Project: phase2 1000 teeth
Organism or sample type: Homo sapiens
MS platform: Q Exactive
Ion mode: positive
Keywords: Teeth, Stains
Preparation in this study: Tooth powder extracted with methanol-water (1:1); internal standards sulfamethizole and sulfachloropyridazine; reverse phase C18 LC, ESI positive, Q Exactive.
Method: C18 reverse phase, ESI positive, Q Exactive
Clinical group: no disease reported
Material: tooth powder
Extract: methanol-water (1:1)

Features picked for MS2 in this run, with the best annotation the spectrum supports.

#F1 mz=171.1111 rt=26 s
strong (>30%): 86.059 [C4H8NO+ (loss of C4H7NO)] 86.096 [C5H12N+ (loss of C3H3NO2)] 141.101 [C7H13N2O+ (loss of CH2O)] 171.111 [precursor]
medium (5-30%): 75.055 [C2H7N2O+ (loss of C6H8O)] 84.080 [C5H10N+ (loss of C3H5NO2)] 96.080 [C6H10N+ (loss of C2H5NO2)] 98.059 [C5H8NO+ (loss of C3H7NO)] 100.075 [C5H10NO+ (loss of C3H5NO)] 100.111 [C6H14N+ (loss of C2HNO2)] 101.078 110.059 [C6H8NO+ (loss of C2H7NO)] 111.054 [C5H7N2O+ (loss of C3H8O)] 112.075 [C6H10NO+ (loss of C2H5NO)] 125.070 [C6H9N2O+ (loss of C2H6O)] 125.106 [C7H13N2+ (loss of CH2O2)] 126.054 [C6H8NO2+ (loss of C2H7N)] 126.090 [C7H12NO+ (loss of CH3NO)] 139.085 [C7H11N2O+ (loss of CH4O)] 140.106 143.117 [C7H15N2O+ (loss of CO)] 144.064 153.064 153.101 [C8H13N2O+ (loss of H2O)] 154.121
weak (<5%): 82.064 [C5H8N+ (loss of C3H7NO2)] 126.126 154.085 [C8H12NO2+ (loss of NH3)]
Ion formula C8H15N2O2+; adduct and structure open.

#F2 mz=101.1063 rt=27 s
strong (>30%): 84.080 [C5H10N+ (loss of NH3)] 101.106 [precursor]
weak (<5%): 84.044
Likely formula C5H12N2 ([M+H]+, ion C5H13N2+).
Structure candidates for C5H12N2 [M+H]+, most likely first: piperidin-4-amine, NC1CCNCC1 (0.15); NCC1CCCN1 (0.07); 2-(1-aminoethyl)cyclopropan-1-amine, CC(N)C1CC1N (0.05); none of these (0.73)

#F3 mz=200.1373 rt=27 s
strong (>30%): 129.101 [C6H13N2O+ (loss of C3H5NO)]
medium (5-30%): 82.065 [C5H8N+] 84.080 [C5H10N+] 86.096 [C5H12N+] 143.117 [C7H15N2O+ (loss of C2H3NO)] 155.080 [C7H11N2O2+ (loss of C2H7N)] 183.111 [C9H15N2O2+ (loss of NH3)] 200.138 [precursor]
weak (<5%): 84.044 86.059 96.043 98.059 101.070 115.049 115.086 126.054 127.085 [C6H11N2O+ (loss of C3H7NO)] 129.065 140.069 [C7H10NO2+ (loss of C2H8N2)] 140.080 141.101 142.085 155.116 [C8H15N2O+ (loss of CH3NO)] 157.096 168.075 168.111 182.090 182.127
Likely formula C9H17N3O2 ([M+H]+, ion C9H18N3O2+).

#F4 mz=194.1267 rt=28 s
strong (>30%): 177.100 [C10H13N2O+ (loss of NH3)] 194.128 [precursor]
medium (5-30%): 135.090 [C8H11N2+ (loss of C2H5NO)] 149.106 [C9H13N2+ (loss of CH3NO)] 163.085 [C9H11N2O+ (loss of CH5N)] 176.117 [C10H14N3+ (loss of H2O)] 177.136
weak (<5%): 84.080 [C5H10N+] 95.059 [C5H7N2+ (loss of C5H9NO)] 96.080 [C6H10N+ (loss of C4H6N2O)] 97.075 [C5H9N2+ (loss of C5H7NO)] 99.091 109.075 [C6H9N2+ (loss of C4H7NO)] 121.075 [C7H9N2+ (loss of C3H7NO)] 123.090 [C7H11N2+ (loss of C3H5NO)] 125.070 [C6H9N2O+ (loss of C4H7N)] 125.106 [C7H13N2+ (loss of C3H3NO)] 134.095 135.043 137.070 [C7H9N2O+ (loss of C3H7N)] 149.069 [C8H9N2O+ (loss of C2H7N)] 151.085 [C8H11N2O+ (loss of C2H5N)] 164.080 [C8H10N3O+ (loss of C2H6)] 165.101 [C9H13N2O+ (loss of CH3N)] 166.096 166.132 [C9H16N3+ (loss of CO)] 177.065 181.095
Ion formula C10H16N3O+; adduct and structure open.

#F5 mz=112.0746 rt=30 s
strong (>30%): 112.075 [precursor]
medium (5-30%): 84.044 [C4H6NO+ (loss of C2H4)] 84.080 [C5H10N+ (loss of CO)] 95.059 96.043 [C5H6NO+ (loss of CH4)]
weak (<5%): 78.033 [C5H4N+ (loss of CH6O)] 82.064 [C5H8N+ (loss of CH2O)] 83.072 85.075 94.064 [C6H8N+ (loss of H2O)] 95.049 [C6H7O+ (loss of NH3)] 95.085 97.063 97.071
Ion formula C6H10NO+; adduct and structure open.

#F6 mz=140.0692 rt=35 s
strong (>30%): 98.059 [C5H8NO+ (loss of C2H2O)] 140.069 [precursor]
medium (5-30%): 112.075 [C6H10NO+ (loss of CO)] 122.059 [C7H8NO+ (loss of H2O)]
weak (<5%): 84.080 [C5H10N+ (loss of C2O2)] 94.064 99.043 123.090
Ion formula C7H10NO2+; adduct and structure open.

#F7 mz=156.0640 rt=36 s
strong (>30%): 110.059 [C6H8NO+ (loss of CH2O2)] 114.054 [C5H8NO2+ (loss of C2H2O)]
medium (5-30%): 96.043 [C5H6NO+ (loss of C2H4O2)] 124.086 138.054 [C7H8NO2+ (loss of H2O)] 156.064 [precursor]
weak (<5%): 82.064 [C5H8N+ (loss of C2H2O3)] 86.059 98.095 124.038 128.069 138.090
Ion formula C7H10NO3+; adduct and structure open.

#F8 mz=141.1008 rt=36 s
strong (>30%): 99.091 [C5H11N2+ (loss of C2H2O)]
medium (5-30%): 82.064 [C5H8N+ (loss of C2H5NO)] 85.075 [C4H9N2+ (loss of C3H4O)] 100.075 [C5H10NO+ (loss of C2H3N)] 141.101 [precursor]
weak (<5%): 110.059 124.074
Ion formula C7H13N2O+; adduct and structure open.

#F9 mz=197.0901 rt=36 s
strong (>30%): 197.090 [precursor]
medium (5-30%): 84.080 [C5H10N+] 151.085 [C8H11N2O+ (loss of CH2O2)] 167.116 169.096 [C8H13N2O2+ (loss of CO)] 179.080 [C9H11N2O2+ (loss of H2O)] 179.116 180.100
weak (<5%): 82.064 [C5H8N+] 86.059 [C4H8NO+] 96.080 [C6H10N+] 98.059 [C5H8NO+ (loss of C4H5NO2)] 100.038 [C4H6NO2+ (loss of C5H7NO)] 100.075 [C5H10NO+ (loss of C4H3NO2)] 112.086 113.070 [C5H9N2O+ (loss of C4H4O2)] 123.090 [C7H11N2+ (loss of C2H2O3)] 127.085 [C6H11N2O+ (loss of C3H2O2)] 137.069 [C7H9N2O+ (loss of C2H4O2)] 137.106 138.090 [C8H12NO+ (loss of CHNO2)] 139.085 [C7H11N2O+ (loss of C2H2O2)] 151.121 152.069 [C8H10NO2+ (loss of CH3NO)] 152.106 165.101 180.064 [C9H10NO3+ (loss of NH3)] 180.119
Ion formula C9H13N2O3+; adduct and structure open.

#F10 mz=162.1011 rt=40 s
strong (>30%): 162.101 [precursor]
medium (5-30%): 95.060 [C5H7N2+ (loss of C4H5N)]
weak (<5%): 80.049 [C5H6N+ (loss of C4H6N2)] 81.044 [C4H5N2+ (loss of C5H7N)] 82.052 83.060 [C4H7N2+ (loss of C5H5N)] 84.959 94.064 [C6H8N+ (loss of C3H4N2)] 118.064 [C8H8N+ (loss of CH4N2)] 120.055 [C6H6N3+ (loss of C3H6)] 121.075 [C7H9N2+ (loss of C2H3N)] 122.083 133.062 134.059 134.070 [C7H8N3+ (loss of C2H4)] 135.090 [C8H11N2+ (loss of HCN)] 145.074 [C9H9N2+ (loss of NH3)] 147.078
Ion formula C9H12N3+; adduct and structure open.

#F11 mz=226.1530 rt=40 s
strong (>30%): 127.085 [C6H11N2O+ (loss of C5H9NO)]
medium (5-30%): 139.049 [C6H7N2O2+ (loss of C5H13N)] 157.096 [C7H13N2O2+ (loss of C4H7N)] 181.096 [C9H13N2O2+ (loss of C2H7N)] 181.132 [C10H17N2O+ (loss of CH3NO)] 208.107 226.153 [precursor]
weak (<5%): 82.064 84.080 86.096 113.070 115.086 124.075 125.070 [C6H9N2O+] 129.101 [C6H13N2O+ (loss of C5H7NO)] 141.101 153.064 153.137 155.080 167.116 169.132 208.142 209.090 209.126 [C11H17N2O2+ (loss of NH3)]
Likely formula C11H19N3O2 ([M+H]+, ion C11H20N3O2+).

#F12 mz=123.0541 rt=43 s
strong (>30%): 96.043 [C5H6NO+ (loss of HCN)] 123.054 [precursor]
medium (5-30%): 79.017 [C5H3O+ (loss of CH4N2)] 81.044 [C4H5N2+ (loss of C2H2O)] 94.028 [C5H4NO+ (loss of CH3N)] 95.059 [C5H7N2+ (loss of CO)] 106.072
weak (<5%): 78.033 82.064 88.022 95.048 99.054 105.044
Likely formula C6H6N2O ([M+H]+, ion C6H7N2O+).
